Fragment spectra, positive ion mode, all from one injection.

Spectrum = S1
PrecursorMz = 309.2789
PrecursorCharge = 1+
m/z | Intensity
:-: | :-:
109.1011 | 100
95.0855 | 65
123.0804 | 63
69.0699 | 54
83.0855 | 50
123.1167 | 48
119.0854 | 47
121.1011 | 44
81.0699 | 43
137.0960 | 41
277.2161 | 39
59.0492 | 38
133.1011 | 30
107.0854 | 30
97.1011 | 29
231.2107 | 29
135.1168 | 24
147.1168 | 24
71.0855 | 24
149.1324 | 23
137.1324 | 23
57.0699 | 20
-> The ion is C20H37O2+. Retention 11.0 min.
Peaks:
  231.2107: C17H27+ (C3H10O2 lost)
  149.1324: C11H17+
  147.1168: C11H15+
  137.1324: C10H17+
  137.0960: C9H13O+
  135.1168: C10H15+
  133.1011: C10H13+
  123.1167: C9H15+
  119.0854: C9H11+
  109.1011: C8H13+
  107.0854: C8H11+
  97.1011: C7H13+
  95.0855: C7H11+
  83.0855: C6H11+
  81.0699: C6H9+
  71.0855: C5H11+
  69.0699: C5H9+
  59.0492: C3H7O+
  57.0699: C4H9+

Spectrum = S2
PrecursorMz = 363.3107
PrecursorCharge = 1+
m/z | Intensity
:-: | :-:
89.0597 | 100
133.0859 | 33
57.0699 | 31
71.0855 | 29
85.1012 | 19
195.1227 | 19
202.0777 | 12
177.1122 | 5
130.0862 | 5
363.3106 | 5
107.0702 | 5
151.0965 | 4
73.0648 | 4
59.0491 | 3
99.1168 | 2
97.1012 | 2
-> Neutral formula C20H42O5 ([M+H]+); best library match 3,6,9,12-Tetraoxatetracosan-1-ol, SMILES CCCCCCCCCCCCOCCOCCOCCOCCO. Chain isomers are possible. Retention 10.7 min.
Peaks:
  363.3106: C20H43O5+ precursor
  195.1227: C8H19O5+
  151.0965: C6H15O4+
  107.0702: C4H11O3+
  99.1168: C7H15+
  97.1012: C7H13+
  85.1012: C6H13+
  73.0648: C4H9O+
  71.0855: C5H11+
  57.0699: C4H9+

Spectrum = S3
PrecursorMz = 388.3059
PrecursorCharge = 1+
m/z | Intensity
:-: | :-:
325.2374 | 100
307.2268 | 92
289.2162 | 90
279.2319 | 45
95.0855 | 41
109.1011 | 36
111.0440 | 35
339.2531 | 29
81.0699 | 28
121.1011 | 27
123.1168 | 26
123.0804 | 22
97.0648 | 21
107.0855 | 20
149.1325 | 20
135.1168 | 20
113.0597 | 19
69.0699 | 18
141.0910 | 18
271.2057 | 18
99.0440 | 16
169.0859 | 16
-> C21H42NO5+; most likely C21H38O5 as [M+NH4]+. No structure assigned. Retention 10.8 min.
Peaks:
  339.2531: C20H35O4+ (CH7NO lost)
  325.2374: C19H33O4+ (C2H9NO lost)
  307.2268: C19H31O3+ (C2H11NO2 lost)
  289.2162: C19H29O2+ (C2H13NO3 lost)
  279.2319: C18H31O2+
  271.2057: C19H27O+
  169.0859: C9H13O3+
  149.1325: C11H17+
  141.0910: C8H13O2+
  135.1168: C10H15+
  123.1168: C9H15+
  113.0597: C6H9O2+
  111.0440: C6H7O2+
  109.1011: C8H13+
  107.0855: C8H11+
  99.0440: C5H7O2+
  97.0648: C6H9O+
  95.0855: C7H11+
  81.0699: C6H9+
  69.0699: C5H9+

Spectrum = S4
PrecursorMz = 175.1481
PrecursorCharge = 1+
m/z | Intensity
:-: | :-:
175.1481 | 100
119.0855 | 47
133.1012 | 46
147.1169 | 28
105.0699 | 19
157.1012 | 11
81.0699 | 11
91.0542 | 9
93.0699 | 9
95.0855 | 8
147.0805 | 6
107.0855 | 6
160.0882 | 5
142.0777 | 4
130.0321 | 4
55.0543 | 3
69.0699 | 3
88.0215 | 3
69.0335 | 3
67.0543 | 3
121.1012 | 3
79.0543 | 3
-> The ion is C13H19+. Possibly formed in the source. Retention 10.8 min.
Peaks:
  175.1481: C13H19+ precursor
  147.1169: C11H15+ (C2H4 lost)
  133.1012: C10H13+ (C3H6 lost)
  119.0855: C9H11+ (C4H8 lost)
  107.0855: C8H11+ (C5H8 lost)
  105.0699: C8H9+ (C5H10 lost)
  95.0855: C7H11+ (C6H8 lost)
  93.0699: C7H9+ (C6H10 lost)
  91.0542: C7H7+ (C6H12 lost)
  81.0699: C6H9+ (C7H10 lost)
  79.0543: C6H7+ (C7H12 lost)
  69.0699: C5H9+
  67.0543: C5H7+
  55.0543: C4H7+

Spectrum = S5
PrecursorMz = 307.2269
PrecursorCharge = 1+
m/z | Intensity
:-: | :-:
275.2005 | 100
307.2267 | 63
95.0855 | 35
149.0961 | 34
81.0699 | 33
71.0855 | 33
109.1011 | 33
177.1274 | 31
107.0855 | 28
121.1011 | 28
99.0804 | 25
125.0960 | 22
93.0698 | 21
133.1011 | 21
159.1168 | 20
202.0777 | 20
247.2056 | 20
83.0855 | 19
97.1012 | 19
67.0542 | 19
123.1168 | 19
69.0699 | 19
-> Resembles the [M+H-2H2O]+ spectrum of FA 18:2;O3 (m/z 293.2111); the precursor differs by +CH2. Ion formula C19H31O3+. Probably one more CH2 (methylated form or homolog); the site is not known. The link is tentative. Retention 10.6 min.
Peaks:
  307.2267: C19H31O3+ precursor
  275.2005: C18H27O2+ (CH4O lost)
  247.2056: C17H27O+ (C2H4O2 lost)
  177.1274: C12H17O+
  159.1168: C12H15+
  149.0961: C10H13O+
  133.1011: C10H13+
  125.0960: C8H13O+
  123.1168: C9H15+
  109.1011: C8H13+
  107.0855: C8H11+
  97.1012: C7H13+
  95.0855: C7H11+
  93.0698: C7H9+
  83.0855: C6H11+
  81.0699: C6H9+
  69.0699: C5H9+
  67.0542: C5H7+

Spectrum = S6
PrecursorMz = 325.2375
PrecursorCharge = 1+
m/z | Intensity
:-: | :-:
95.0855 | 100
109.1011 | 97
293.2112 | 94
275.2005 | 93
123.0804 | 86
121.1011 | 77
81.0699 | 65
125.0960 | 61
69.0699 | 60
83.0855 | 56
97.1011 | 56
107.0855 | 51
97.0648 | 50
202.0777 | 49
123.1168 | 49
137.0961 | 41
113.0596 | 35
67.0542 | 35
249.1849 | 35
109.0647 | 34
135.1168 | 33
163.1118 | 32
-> The ion is C19H33O4+. Retention 10.8 min.
Peaks:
  293.2112: C18H29O3+ (CH4O lost)
  275.2005: C18H27O2+ (CH6O2 lost)
  249.1849: C16H25O2+ (C3H8O2 lost)
  163.1118: C11H15O+
  137.0961: C9H13O+
  135.1168: C10H15+
  125.0960: C8H13O+
  123.1168: C9H15+
  113.0596: C6H9O2+
  109.1011: C8H13+
  109.0647: C7H9O+
  107.0855: C8H11+
  97.1011: C7H13+
  97.0648: C6H9O+
  95.0855: C7H11+
  83.0855: C6H11+
  81.0699: C6H9+
  69.0699: C5H9+
  67.0542: C5H7+

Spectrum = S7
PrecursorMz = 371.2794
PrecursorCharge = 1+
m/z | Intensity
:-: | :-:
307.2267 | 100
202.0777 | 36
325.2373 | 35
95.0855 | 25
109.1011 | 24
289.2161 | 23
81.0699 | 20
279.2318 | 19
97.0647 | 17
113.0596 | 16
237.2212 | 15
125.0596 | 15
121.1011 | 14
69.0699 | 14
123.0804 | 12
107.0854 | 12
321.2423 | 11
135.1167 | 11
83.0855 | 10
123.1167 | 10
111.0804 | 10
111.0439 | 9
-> C21H39O5+; most likely C21H38O5 as [M+H]+. No structure assigned. Retention 10.8 min.
Peaks:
  325.2373: C19H33O4+ (C2H6O lost)
  321.2423: C20H33O3+ (CH6O2 lost)
  307.2267: C19H31O3+ (C2H8O2 lost)
  289.2161: C19H29O2+ (C2H10O3 lost)
  279.2318: C18H31O2+ (C3H8O3 lost)
  237.2212: C16H29O+
  135.1167: C10H15+
  125.0596: C7H9O2+
  123.1167: C9H15+
  113.0596: C6H9O2+
  111.0804: C7H11O+
  111.0439: C6H7O2+
  109.1011: C8H13+
  107.0854: C8H11+
  97.0647: C6H9O+
  95.0855: C7H11+
  83.0855: C6H11+
  81.0699: C6H9+
  69.0699: C5H9+

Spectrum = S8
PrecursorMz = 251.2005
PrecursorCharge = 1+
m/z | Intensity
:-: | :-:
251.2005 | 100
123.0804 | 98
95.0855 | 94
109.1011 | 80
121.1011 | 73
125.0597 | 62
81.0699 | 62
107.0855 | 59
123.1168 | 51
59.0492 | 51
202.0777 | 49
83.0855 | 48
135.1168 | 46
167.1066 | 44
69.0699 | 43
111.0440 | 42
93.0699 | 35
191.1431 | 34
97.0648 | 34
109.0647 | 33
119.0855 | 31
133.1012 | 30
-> The ion is C16H27O2+. Retention 10.4 min.
Peaks:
  251.2005: C16H27O2+ precursor
  191.1431: C13H19O+ (C3H8O lost)
  167.1066: C10H15O2+ (C6H12 lost)
  135.1168: C10H15+
  133.1012: C10H13+
  125.0597: C7H9O2+
  123.1168: C9H15+
  119.0855: C9H11+
  111.0440: C6H7O2+
  109.1011: C8H13+
  109.0647: C7H9O+
  107.0855: C8H11+
  97.0648: C6H9O+
  95.0855: C7H11+
  93.0699: C7H9+
  83.0855: C6H11+
  81.0699: C6H9+
  69.0699: C5H9+
  59.0492: C3H7O+

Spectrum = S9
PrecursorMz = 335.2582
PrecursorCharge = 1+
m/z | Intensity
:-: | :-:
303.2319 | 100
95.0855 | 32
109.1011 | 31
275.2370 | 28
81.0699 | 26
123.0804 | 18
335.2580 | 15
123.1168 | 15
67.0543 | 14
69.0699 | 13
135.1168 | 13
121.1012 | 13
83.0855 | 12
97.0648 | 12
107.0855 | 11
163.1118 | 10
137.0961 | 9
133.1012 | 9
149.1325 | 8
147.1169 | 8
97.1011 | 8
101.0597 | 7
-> The ion is C21H35O3+. Retention 10.9 min.
Peaks:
  335.2580: C21H35O3+ precursor
  303.2319: C20H31O2+ (CH4O lost)
  275.2370: C19H31O+ (C2H4O2 lost)
  163.1118: C11H15O+
  149.1325: C11H17+
  147.1169: C11H15+
  137.0961: C9H13O+
  135.1168: C10H15+
  133.1012: C10H13+
  123.1168: C9H15+
  109.1011: C8H13+
  107.0855: C8H11+
  101.0597: C5H9O2+
  97.1011: C7H13+
  97.0648: C6H9O+
  95.0855: C7H11+
  83.0855: C6H11+
  81.0699: C6H9+
  69.0699: C5H9+
  67.0543: C5H7+

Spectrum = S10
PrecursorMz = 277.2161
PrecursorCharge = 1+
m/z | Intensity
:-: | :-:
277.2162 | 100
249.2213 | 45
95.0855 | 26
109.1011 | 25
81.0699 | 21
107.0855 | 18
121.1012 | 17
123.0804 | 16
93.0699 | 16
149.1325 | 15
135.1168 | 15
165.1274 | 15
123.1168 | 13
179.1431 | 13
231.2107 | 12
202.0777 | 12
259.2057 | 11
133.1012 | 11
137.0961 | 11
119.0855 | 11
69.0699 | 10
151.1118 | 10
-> The ion is C18H29O2+. Retention 10.5 min.
Peaks:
  277.2162: C18H29O2+ precursor
  259.2057: C18H27O+ (H2O lost)
  249.2213: C17H29O+ (CO lost)
  231.2107: C17H27+ (CH2O2 lost)
  179.1431: C12H19O+ (C6H10O lost)
  165.1274: C11H17O+
  151.1118: C10H15O+
  149.1325: C11H17+
  137.0961: C9H13O+
  135.1168: C10H15+
  133.1012: C10H13+
  123.1168: C9H15+
  119.0855: C9H11+
  109.1011: C8H13+
  107.0855: C8H11+
  95.0855: C7H11+
  93.0699: C7H9+
  81.0699: C6H9+
  69.0699: C5H9+

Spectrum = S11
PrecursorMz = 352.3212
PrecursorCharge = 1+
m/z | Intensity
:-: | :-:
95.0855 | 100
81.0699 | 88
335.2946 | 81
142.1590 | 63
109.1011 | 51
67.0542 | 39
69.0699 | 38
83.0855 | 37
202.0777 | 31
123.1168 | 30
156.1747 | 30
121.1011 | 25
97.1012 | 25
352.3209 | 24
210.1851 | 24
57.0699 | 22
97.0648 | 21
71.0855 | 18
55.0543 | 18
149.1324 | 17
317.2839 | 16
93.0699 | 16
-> The ion is C22H42NO2+. Retention 10.7 min.
Peaks:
  352.3209: C22H42NO2+ precursor
  335.2946: C22H39O2+ (NH3 lost)
  317.2839: C22H37O+ (H2O + NH3 lost)
  210.1851: C13H24NO+
  156.1747: C10H22N+
  149.1324: C11H17+
  142.1590: C9H20N+
  123.1168: C9H15+
  109.1011: C8H13+
  97.1012: C7H13+
  97.0648: C6H9O+
  95.0855: C7H11+
  93.0699: C7H9+
  83.0855: C6H11+
  81.0699: C6H9+
  71.0855: C5H11+
  69.0699: C5H9+
  67.0542: C5H7+
  57.0699: C4H9+
  55.0543: C4H7+

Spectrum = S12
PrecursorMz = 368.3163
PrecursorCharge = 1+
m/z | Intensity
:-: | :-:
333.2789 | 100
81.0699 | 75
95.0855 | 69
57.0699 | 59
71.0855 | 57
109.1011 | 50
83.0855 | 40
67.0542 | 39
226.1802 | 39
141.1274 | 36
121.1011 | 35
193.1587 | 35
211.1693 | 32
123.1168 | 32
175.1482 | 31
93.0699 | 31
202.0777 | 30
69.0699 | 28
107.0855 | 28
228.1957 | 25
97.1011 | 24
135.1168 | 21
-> C22H42NO3+; most likely C22H41NO3 as [M+H]+. No structure assigned. Retention 10.5 min.
Peaks:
  333.2789: C22H37O2+ (H2O + NH3 lost)
  228.1957: C13H26NO2+
  226.1802: C13H24NO2+
  211.1693: C13H23O2+
  193.1587: C13H21O+
  175.1482: C13H19+
  141.1274: C9H17O+
  135.1168: C10H15+
  123.1168: C9H15+
  109.1011: C8H13+
  107.0855: C8H11+
  97.1011: C7H13+
  95.0855: C7H11+
  93.0699: C7H9+
  83.0855: C6H11+
  81.0699: C6H9+
  71.0855: C5H11+
  69.0699: C5H9+
  67.0542: C5H7+
  57.0699: C4H9+

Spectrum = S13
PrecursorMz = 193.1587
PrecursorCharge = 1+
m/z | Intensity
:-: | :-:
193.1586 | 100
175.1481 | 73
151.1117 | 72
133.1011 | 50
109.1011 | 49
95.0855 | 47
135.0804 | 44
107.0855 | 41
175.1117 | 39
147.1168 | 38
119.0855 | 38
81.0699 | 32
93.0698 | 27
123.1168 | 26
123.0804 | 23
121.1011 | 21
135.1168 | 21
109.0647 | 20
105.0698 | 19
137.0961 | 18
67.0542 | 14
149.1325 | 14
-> The ion is C13H21O+. Possibly formed in the source. Retention 10.8 min.
Peaks:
  193.1586: C13H21O+ precursor
  175.1481: C13H19+ (H2O lost)
  151.1117: C10H15O+ (C3H6 lost)
  149.1325: C11H17+ (C2H4O lost)
  147.1168: C11H15+ (C2H6O lost)
  137.0961: C9H13O+ (C4H8 lost)
  135.1168: C10H15+ (C3H6O lost)
  135.0804: C9H11O+ (C4H10 lost)
  133.1011: C10H13+ (C3H8O lost)
  123.1168: C9H15+ (C4H6O lost)
  119.0855: C9H11+ (C4H10O lost)
  109.1011: C8H13+ (C5H8O lost)
  109.0647: C7H9O+ (C6H12 lost)
  107.0855: C8H11+ (C5H10O lost)
  105.0698: C8H9+ (C5H12O lost)
  95.0855: C7H11+ (C6H10O lost)
  93.0698: C7H9+
  81.0699: C6H9+
  67.0542: C5H7+

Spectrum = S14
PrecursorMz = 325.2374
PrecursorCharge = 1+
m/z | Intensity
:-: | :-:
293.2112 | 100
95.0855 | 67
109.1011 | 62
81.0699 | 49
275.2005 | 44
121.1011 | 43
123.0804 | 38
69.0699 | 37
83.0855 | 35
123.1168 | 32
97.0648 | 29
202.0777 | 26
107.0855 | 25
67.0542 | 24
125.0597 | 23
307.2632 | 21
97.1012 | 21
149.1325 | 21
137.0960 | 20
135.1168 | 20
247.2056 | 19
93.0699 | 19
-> The ion is C19H33O4+. Retention 10.4 min.
Peaks:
  293.2112: C18H29O3+ (CH4O lost)
  275.2005: C18H27O2+ (CH6O2 lost)
  247.2056: C17H27O+ (C2H6O3 lost)
  149.1325: C11H17+
  137.0960: C9H13O+
  135.1168: C10H15+
  125.0597: C7H9O2+
  123.1168: C9H15+
  109.1011: C8H13+
  107.0855: C8H11+
  97.1012: C7H13+
  97.0648: C6H9O+
  95.0855: C7H11+
  93.0699: C7H9+
  83.0855: C6H11+
  81.0699: C6H9+
  69.0699: C5H9+
  67.0542: C5H7+

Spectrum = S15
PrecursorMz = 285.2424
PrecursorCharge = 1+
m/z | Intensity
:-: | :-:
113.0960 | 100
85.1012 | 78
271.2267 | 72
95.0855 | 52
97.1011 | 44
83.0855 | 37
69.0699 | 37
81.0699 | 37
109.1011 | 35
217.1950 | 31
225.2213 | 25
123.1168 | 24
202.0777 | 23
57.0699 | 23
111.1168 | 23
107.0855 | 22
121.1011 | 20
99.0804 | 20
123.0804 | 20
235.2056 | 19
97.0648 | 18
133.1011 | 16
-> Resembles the [M+H]+ spectrum of Methyl 12-hydroxyoctadecanoate (CCCCCCC(O)CCCCCCCCCCC(=O)OC, m/z 315.2894); the precursor differs by -C2H6. Formula C17H32O3, [M+H]+. The formula is firmer than the structure. Retention 10.8 min.
Peaks:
  235.2056: C16H27O+ (CH6O2 lost)
  217.1950: C16H25+ (CH8O3 lost)
  133.1011: C10H13+
  123.1168: C9H15+
  111.1168: C8H15+
  109.1011: C8H13+
  107.0855: C8H11+
  97.1011: C7H13+
  97.0648: C6H9O+
  95.0855: C7H11+
  85.1012: C6H13+
  83.0855: C6H11+
  81.0699: C6H9+
  69.0699: C5H9+
  57.0699: C4H9+

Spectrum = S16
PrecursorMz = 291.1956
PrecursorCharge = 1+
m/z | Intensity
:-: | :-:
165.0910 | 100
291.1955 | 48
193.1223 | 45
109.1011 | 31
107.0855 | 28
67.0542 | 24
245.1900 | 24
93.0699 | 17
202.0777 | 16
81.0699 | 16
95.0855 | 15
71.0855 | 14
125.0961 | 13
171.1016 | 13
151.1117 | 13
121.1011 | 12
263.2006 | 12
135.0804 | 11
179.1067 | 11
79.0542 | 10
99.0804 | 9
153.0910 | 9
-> The ion is C18H27O3+. Retention 10.5 min.
Peaks:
  291.1955: C18H27O3+ precursor
  263.2006: C17H27O2+ (CO lost)
  245.1900: C17H25O+ (CH2O2 lost)
  193.1223: C12H17O2+ (C6H10O lost)
  179.1067: C11H15O2+
  171.1016: C9H15O3+
  165.0910: C10H13O2+
  153.0910: C9H13O2+
  151.1117: C10H15O+
  135.0804: C9H11O+
  125.0961: C8H13O+
  109.1011: C8H13+
  107.0855: C8H11+
  99.0804: C6H11O+
  95.0855: C7H11+
  93.0699: C7H9+
  81.0699: C6H9+
  79.0542: C6H7+
  71.0855: C5H11+
  67.0542: C5H7+

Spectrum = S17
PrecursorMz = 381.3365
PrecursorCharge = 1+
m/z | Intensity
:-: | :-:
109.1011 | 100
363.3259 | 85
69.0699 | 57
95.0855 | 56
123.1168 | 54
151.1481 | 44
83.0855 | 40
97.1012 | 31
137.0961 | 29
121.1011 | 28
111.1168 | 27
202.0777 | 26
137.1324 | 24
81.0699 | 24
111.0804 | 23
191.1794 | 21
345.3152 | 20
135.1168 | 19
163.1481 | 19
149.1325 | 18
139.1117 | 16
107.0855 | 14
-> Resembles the [M+H]+ spectrum of FA 22:1 (m/z 339.3258); the precursor differs by +C2H2O. So [M+H]+ of C24H44O3. The scaffold is a hypothesis. Retention 11.1 min.
Peaks:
  363.3259: C24H43O2+ (H2O lost)
  345.3152: C24H41O+ (2 H2O lost)
  191.1794: C14H23+
  163.1481: C12H19+
  151.1481: C11H19+
  149.1325: C11H17+
  139.1117: C9H15O+
  137.1324: C10H17+
  137.0961: C9H13O+
  135.1168: C10H15+
  123.1168: C9H15+
  111.1168: C8H15+
  111.0804: C7H11O+
  109.1011: C8H13+
  107.0855: C8H11+
  97.1012: C7H13+
  95.0855: C7H11+
  83.0855: C6H11+
  81.0699: C6H9+
  69.0699: C5H9+

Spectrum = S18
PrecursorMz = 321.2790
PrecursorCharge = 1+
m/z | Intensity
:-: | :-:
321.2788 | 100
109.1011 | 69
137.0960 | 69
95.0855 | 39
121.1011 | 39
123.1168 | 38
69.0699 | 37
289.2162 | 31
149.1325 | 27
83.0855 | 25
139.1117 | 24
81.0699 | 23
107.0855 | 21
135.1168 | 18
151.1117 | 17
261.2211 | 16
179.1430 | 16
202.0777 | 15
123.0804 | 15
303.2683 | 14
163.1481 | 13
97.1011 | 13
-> The ion is C21H37O2+. Retention 10.5 min.
Peaks:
  321.2788: C21H37O2+ precursor
  303.2683: C21H35O+ (H2O lost)
  261.2211: C18H29O+ (C3H8O lost)
  179.1430: C12H19O+
  163.1481: C12H19+
  151.1117: C10H15O+
  149.1325: C11H17+
  139.1117: C9H15O+
  137.0960: C9H13O+
  135.1168: C10H15+
  123.1168: C9H15+
  109.1011: C8H13+
  107.0855: C8H11+
  97.1011: C7H13+
  95.0855: C7H11+
  83.0855: C6H11+
  81.0699: C6H9+
  69.0699: C5H9+

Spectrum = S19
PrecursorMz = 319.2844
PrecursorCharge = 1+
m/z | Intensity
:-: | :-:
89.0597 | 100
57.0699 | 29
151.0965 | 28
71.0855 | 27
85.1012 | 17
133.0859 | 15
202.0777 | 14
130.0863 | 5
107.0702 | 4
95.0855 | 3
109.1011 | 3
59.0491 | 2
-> Triethylene Glycol Monododecyl Ether, C18H38O4, [M+H]+, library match (level 2). SMILES CCCCCCCCCCCCOCCOCCOCCO Branching and double-bond position are not determined by this spectrum. Retention 10.7 min.
Peaks:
  151.0965: C6H15O4+
  107.0702: C4H11O3+
  85.1012: C6H13+
  71.0855: C5H11+
  57.0699: C4H9+

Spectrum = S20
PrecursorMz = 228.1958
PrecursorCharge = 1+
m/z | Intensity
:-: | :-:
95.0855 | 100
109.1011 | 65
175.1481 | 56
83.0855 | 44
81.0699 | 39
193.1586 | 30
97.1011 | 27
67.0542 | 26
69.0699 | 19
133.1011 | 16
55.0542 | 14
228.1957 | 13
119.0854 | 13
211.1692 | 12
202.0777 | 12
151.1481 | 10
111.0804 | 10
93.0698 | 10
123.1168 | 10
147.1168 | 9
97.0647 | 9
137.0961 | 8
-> The ion is C13H26NO2+. Likely class: Fatty Acyls. Retention 10.8 min.
Peaks:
  228.1957: C13H26NO2+ precursor
  211.1692: C13H23O2+ (NH3 lost)
  193.1586: C13H21O+ (H2O + NH3 lost)
  175.1481: C13H19+ (2 H2O + NH3 lost)
  151.1481: C11H19+ (C2H7NO2 lost)
  147.1168: C11H15+ (C2H11NO2 lost)
  133.1011: C10H13+ (C3H13NO2 lost)
  123.1168: C9H15+
  119.0854: C9H11+
  111.0804: C7H11O+
  109.1011: C8H13+
  97.1011: C7H13+
  97.0647: C6H9O+
  95.0855: C7H11+
  93.0698: C7H9+
  83.0855: C6H11+
  81.0699: C6H9+
  69.0699: C5H9+
  67.0542: C5H7+
  55.0542: C4H7+

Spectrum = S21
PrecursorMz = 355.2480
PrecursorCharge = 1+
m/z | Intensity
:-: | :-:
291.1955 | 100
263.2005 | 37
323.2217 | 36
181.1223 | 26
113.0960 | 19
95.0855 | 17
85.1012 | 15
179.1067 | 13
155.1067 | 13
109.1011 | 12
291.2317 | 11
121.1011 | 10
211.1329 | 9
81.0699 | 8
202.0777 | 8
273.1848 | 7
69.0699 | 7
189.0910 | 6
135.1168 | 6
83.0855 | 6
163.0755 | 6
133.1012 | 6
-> C20H35O5+; most likely C20H34O5 as [M+H]+. No structure assigned. Retention 10.5 min.
Peaks:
  323.2217: C19H31O4+ (CH4O lost)
  291.2317: C19H31O2+ (CH2O2 + H2O lost)
  291.1955: C18H27O3+ (C2H8O2 lost)
  273.1848: C18H25O2+ (C2H10O3 lost)
  263.2005: C17H27O2+ (C3H8O3 lost)
  211.1329: C12H19O3+
  189.0910: C12H13O2+
  181.1223: C11H17O2+
  179.1067: C11H15O2+
  163.0755: C10H11O2+
  155.1067: C9H15O2+
  135.1168: C10H15+
  133.1012: C10H13+
  113.0960: C7H13O+
  109.1011: C8H13+
  95.0855: C7H11+
  85.1012: C6H13+
  83.0855: C6H11+
  81.0699: C6H9+
  69.0699: C5H9+

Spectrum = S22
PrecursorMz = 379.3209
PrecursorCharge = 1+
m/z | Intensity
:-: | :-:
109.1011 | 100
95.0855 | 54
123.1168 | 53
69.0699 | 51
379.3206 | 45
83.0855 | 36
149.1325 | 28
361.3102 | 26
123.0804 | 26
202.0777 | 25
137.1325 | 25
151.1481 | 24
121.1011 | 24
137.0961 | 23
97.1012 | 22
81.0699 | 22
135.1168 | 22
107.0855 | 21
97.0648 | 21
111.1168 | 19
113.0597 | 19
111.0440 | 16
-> Best ion formula, uncertain: C24H43O3+. Retention 11.0 min.
Peaks:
  379.3206: C24H43O3+ precursor
  361.3102: C24H41O2+ (H2O lost)
  151.1481: C11H19+
  149.1325: C11H17+
  137.1325: C10H17+
  137.0961: C9H13O+
  135.1168: C10H15+
  123.1168: C9H15+
  113.0597: C6H9O2+
  111.1168: C8H15+
  111.0440: C6H7O2+
  109.1011: C8H13+
  107.0855: C8H11+
  97.1012: C7H13+
  97.0648: C6H9O+
  95.0855: C7H11+
  83.0855: C6H11+
  81.0699: C6H9+
  69.0699: C5H9+

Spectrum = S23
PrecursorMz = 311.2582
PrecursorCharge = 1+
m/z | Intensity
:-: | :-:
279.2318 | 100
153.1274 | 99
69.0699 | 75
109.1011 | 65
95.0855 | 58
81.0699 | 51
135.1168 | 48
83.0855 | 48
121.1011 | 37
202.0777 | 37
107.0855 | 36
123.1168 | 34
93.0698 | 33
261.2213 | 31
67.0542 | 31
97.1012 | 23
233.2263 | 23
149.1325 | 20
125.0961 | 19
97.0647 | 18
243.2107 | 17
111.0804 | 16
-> The ion is C19H35O3+. Retention 11.1 min.
Peaks:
  279.2318: C18H31O2+ (CH4O lost)
  261.2213: C18H29O+ (CH6O2 lost)
  243.2107: C18H27+ (CH8O3 lost)
  233.2263: C17H29+ (C2H6O3 lost)
  153.1274: C10H17O+
  149.1325: C11H17+
  135.1168: C10H15+
  125.0961: C8H13O+
  123.1168: C9H15+
  111.0804: C7H11O+
  109.1011: C8H13+
  107.0855: C8H11+
  97.1012: C7H13+
  97.0647: C6H9O+
  95.0855: C7H11+
  93.0698: C7H9+
  83.0855: C6H11+
  81.0699: C6H9+
  69.0699: C5H9+
  67.0542: C5H7+

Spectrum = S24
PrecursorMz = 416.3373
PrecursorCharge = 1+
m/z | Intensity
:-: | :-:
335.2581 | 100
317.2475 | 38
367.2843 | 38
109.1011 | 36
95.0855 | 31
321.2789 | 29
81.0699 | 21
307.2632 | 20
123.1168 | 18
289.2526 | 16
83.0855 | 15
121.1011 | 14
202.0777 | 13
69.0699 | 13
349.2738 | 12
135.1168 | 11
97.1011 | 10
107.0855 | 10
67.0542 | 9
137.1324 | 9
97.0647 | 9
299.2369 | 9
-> C23H46NO5+; most likely C23H42O5 as [M+NH4]+. No structure assigned. Retention 11.0 min.
Peaks:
  367.2843: C22H39O4+ (CH7NO lost)
  349.2738: C22H37O3+ (CH9NO2 lost)
  335.2581: C21H35O3+ (C2H11NO2 lost)
  321.2789: C21H37O2+ (C2H9NO3 lost)
  317.2475: C21H33O2+ (C2H13NO3 lost)
  307.2632: C20H35O2+
  299.2369: C21H31O+
  289.2526: C20H33O+
  137.1324: C10H17+
  135.1168: C10H15+
  123.1168: C9H15+
  109.1011: C8H13+
  107.0855: C8H11+
  97.1011: C7H13+
  97.0647: C6H9O+
  95.0855: C7H11+
  83.0855: C6H11+
  81.0699: C6H9+
  69.0699: C5H9+
  67.0542: C5H7+

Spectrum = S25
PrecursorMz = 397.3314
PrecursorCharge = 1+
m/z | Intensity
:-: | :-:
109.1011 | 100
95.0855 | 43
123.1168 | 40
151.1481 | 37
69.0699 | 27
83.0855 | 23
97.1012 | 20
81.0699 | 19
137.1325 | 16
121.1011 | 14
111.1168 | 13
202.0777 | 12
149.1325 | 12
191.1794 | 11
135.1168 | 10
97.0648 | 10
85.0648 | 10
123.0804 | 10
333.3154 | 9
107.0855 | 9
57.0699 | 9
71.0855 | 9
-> Level 3: related to FA 22:1, with +C2H2O2 (+58.0055 Da). Ion C24H45O4+, neutral C24H44O4. The formula is firmer than the structure. Retention 10.6 min.
Peaks:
  191.1794: C14H23+
  151.1481: C11H19+
  149.1325: C11H17+
  137.1325: C10H17+
  135.1168: C10H15+
  123.1168: C9H15+
  111.1168: C8H15+
  109.1011: C8H13+
  107.0855: C8H11+
  97.1012: C7H13+
  97.0648: C6H9O+
  95.0855: C7H11+
  85.0648: C5H9O+
  83.0855: C6H11+
  81.0699: C6H9+
  71.0855: C5H11+
  69.0699: C5H9+
  57.0699: C4H9+

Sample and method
Source given for the study: environmental samples
Preparation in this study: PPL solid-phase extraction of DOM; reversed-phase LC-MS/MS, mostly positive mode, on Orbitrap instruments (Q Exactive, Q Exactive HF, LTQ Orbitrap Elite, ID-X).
Method: laboratory 19
Extract: PPL solid-phase extraction
Material: algae extract 15% in marine DOM
Study: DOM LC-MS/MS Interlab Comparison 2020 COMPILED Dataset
